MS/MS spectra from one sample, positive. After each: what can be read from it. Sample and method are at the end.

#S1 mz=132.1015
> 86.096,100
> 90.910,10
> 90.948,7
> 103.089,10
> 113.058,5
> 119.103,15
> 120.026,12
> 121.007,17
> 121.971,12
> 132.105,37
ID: C6H14NO2+; most likely C6H13NO2 as [M+H]+. No structure assigned. Class: Carboxylic acids and derivatives. Confidence 0.98. Elutes at 95 s.
Peak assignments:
86.096 = C5H12N+ loss of CH2O2
Structure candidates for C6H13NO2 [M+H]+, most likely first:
Isoleucine, CCC(C)C(N)C(=O)O 0.18
Leucine, CC(C)CC(N)C(=O)O 0.05
something else 0.77

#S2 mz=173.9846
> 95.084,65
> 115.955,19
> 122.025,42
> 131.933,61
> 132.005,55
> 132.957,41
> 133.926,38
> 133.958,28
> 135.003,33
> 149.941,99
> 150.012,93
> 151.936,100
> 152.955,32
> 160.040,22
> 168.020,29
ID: Not annotated. Elutes at 226 s.

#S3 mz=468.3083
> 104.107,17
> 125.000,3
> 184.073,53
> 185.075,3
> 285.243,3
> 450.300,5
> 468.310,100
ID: [M+H]+ of LPC 14:0, C22H46NO7P (rule-based lipid annotation). The spectrum gives chain length, not branching or attachment site. Elutes at 396 s.
Peak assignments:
104.107 = C5H14NO+
125.000 = C2H6O4P+
184.073 = C5H15NO4P+
285.243 = C17H33O3+ loss of C5H14NO4P
450.300 = C22H45NO6P+ loss of H2O
468.310 = precursor

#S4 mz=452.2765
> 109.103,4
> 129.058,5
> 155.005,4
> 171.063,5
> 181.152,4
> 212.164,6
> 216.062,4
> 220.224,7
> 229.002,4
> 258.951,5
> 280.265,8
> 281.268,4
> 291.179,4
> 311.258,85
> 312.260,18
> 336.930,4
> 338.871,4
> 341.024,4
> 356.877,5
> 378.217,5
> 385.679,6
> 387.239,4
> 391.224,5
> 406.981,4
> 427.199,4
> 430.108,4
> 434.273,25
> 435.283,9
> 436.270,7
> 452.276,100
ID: Lipid: LPE 16:1 (C21H42NO7P, [M+H]+). Elutes at 409 s.
Peak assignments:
212.164 = C12H22NO2+
216.062 = C5H15NO6P+
280.265 = C18H34NO+ loss of C3H9O6P
311.258 = C19H35O3+ loss of C2H8NO4P
391.224 = C19H36O6P+ loss of C2H7NO
452.276 = precursor

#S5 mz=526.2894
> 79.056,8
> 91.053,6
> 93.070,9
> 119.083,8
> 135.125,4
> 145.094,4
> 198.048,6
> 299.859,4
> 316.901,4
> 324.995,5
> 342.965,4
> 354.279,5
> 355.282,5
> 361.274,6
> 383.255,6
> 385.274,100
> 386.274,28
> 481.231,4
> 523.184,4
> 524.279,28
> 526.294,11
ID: LPE 22:6, C27H44NO7P, [M+H]+; lysophosphatidylethanolamine by its class-specific fragments. Elutes at 423 s.
Peak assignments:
91.053 = C7H7+
93.070 = C7H9+
355.282 = C21H39O4+ loss of C6H6NO3P
361.274 = C23H37O3+ loss of C4H8NO4P
385.274 = C25H37O3+ loss of C2H8NO4P
526.294 = precursor

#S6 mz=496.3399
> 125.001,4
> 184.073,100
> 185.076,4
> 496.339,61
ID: Composition C24H51NO7P+; not identified further. Confidence 0.99. Elutes at 441 s.
Peak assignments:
125.001 = C2H6O4P+
184.073 = C5H15NO4P+
496.339 = precursor

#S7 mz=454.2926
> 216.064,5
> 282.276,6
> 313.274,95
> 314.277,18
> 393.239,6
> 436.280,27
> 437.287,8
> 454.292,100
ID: [M+H]+ of LPE 16:0, C21H44NO7P (rule-based lipid annotation). Elutes at 445 s.
Peak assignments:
313.274 = C19H37O3+ loss of C2H8NO4P
393.239 = C19H38O6P+ loss of C2H7NO
436.280 = C21H43NO6P+ loss of H2O
454.292 = precursor

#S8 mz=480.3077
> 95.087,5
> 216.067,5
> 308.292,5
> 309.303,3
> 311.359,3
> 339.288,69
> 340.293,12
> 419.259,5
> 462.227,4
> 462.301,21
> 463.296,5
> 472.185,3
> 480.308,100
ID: [M+H]+ of LPE 18:1, C23H46NO7P (rule-based lipid annotation). Double-bond position and branching are not determined. Elutes at 459 s.
Peak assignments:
339.288 = C21H39O3+ loss of C2H8NO4P
462.301 = C23H45NO6P+ loss of H2O
480.308 = precursor

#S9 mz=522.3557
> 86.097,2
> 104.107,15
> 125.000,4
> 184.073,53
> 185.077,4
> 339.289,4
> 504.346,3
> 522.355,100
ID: lysophosphatidylcholine; LPC 18:1; C26H52NO7P; [M+H]+. Elutes at 463 s.
Peak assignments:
86.097 = C5H12N+
104.107 = C5H14NO+
125.000 = C2H6O4P+
184.073 = C5H15NO4P+
339.289 = C21H39O3+ loss of C5H14NO4P
504.346 = C26H51NO6P+ loss of H2O
522.355 = precursor

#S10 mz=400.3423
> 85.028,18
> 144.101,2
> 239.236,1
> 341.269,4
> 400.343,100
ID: Lipid: CAR 16:0 (C23H45NO4, [M+H]+). Branching and the place of the chain on the backbone are not determined. Elutes at 477 s.
Peak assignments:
85.028 = C4H5O2+
144.101 = C7H14NO2+
239.236 = C16H31O+ loss of C7H15NO3
341.269 = C20H37O4+ loss of C3H9N
400.343 = precursor

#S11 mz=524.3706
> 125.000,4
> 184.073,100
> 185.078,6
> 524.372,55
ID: Composition C26H55NO7P+; not identified further. Confidence 1.00. Elutes at 495 s.
Peak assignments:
125.000 = C2H6O4P+
184.073 = C5H15NO4P+
524.372 = precursor

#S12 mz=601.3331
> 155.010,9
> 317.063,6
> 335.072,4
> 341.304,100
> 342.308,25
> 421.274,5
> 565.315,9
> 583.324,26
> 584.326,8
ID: Lipid LPI 18:0 (C27H53O12P, [M+H]+); chains and positions are not fixed. Confidence 0.94. Elutes at 508 s.
Peak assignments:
155.010 = C3H8O5P+
317.063 = C9H18O10P+
335.072 = C9H20O11P+
341.304 = C21H41O3+
421.274 = C21H42O6P+ loss of C6H12O6
565.315 = C27H50O10P+ loss of 2 H2O
583.324 = C27H52O11P+ loss of H2O

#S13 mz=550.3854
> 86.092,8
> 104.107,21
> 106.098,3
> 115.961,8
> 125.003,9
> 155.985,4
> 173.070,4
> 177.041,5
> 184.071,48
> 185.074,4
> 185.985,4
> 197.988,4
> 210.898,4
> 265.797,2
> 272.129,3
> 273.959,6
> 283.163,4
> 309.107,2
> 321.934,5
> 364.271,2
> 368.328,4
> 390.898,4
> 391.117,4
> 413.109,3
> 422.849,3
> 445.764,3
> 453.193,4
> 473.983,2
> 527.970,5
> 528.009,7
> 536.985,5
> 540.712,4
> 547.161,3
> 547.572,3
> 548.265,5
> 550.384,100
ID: lysophosphatidylcholine; LPC 20:1; C28H56NO7P; [M+H]+. Double-bond position and branching are not determined. Elutes at 517 s.
Peak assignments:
104.107 = C5H14NO+
155.985 = C5H3NO3P+
309.107 = C12H22O7P+
550.384 = precursor

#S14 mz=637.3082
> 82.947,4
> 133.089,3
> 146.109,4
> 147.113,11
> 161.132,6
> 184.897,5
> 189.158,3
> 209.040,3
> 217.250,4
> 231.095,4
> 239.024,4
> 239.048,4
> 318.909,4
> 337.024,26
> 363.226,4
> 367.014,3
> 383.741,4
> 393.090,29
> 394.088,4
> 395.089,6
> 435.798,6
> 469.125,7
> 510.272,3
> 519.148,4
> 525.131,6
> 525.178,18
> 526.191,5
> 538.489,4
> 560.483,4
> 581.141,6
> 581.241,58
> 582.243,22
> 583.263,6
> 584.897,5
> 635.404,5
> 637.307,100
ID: No confident match or formula. Elutes at 614 s.

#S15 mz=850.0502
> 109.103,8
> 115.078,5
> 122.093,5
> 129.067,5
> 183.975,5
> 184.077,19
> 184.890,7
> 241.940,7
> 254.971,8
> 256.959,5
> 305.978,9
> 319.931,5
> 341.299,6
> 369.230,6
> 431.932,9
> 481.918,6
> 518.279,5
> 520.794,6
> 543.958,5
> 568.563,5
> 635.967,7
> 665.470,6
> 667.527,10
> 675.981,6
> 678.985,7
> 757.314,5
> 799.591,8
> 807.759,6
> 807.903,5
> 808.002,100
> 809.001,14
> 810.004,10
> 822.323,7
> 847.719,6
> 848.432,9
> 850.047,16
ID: No confident match or formula. Elutes at 696 s.

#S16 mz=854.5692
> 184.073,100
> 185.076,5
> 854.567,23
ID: Level 3: PC 42:10 | C50H80NO8P | [M+H]+. Elutes at 733 s.
Peak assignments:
184.073 = C5H15NO4P+
854.567 = precursor

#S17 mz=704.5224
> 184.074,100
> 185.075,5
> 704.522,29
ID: PC 30:1, C38H74NO8P, [M+H]+; phosphatidylcholine by its class-specific fragments. Elutes at 740 s.
Peak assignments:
184.074 = C5H15NO4P+
704.522 = precursor

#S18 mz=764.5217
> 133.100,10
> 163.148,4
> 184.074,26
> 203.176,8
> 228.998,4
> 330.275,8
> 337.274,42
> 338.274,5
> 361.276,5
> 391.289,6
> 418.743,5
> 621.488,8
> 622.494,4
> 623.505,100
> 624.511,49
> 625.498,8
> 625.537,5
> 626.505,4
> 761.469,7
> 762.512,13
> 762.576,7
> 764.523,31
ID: Composition C43H75NO8P+; not identified further. Confidence 1.00. Elutes at 747 s.
Peak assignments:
133.100 = C10H13+
163.148 = C12H19+
337.274 = C21H37O3+
622.494 = C37H69NO4P+ loss of C6H6O4
623.505 = C41H67O4+ loss of C2H8NO4P
764.523 = precursor

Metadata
MS platform: maXis
Run type: pooled QC
Study: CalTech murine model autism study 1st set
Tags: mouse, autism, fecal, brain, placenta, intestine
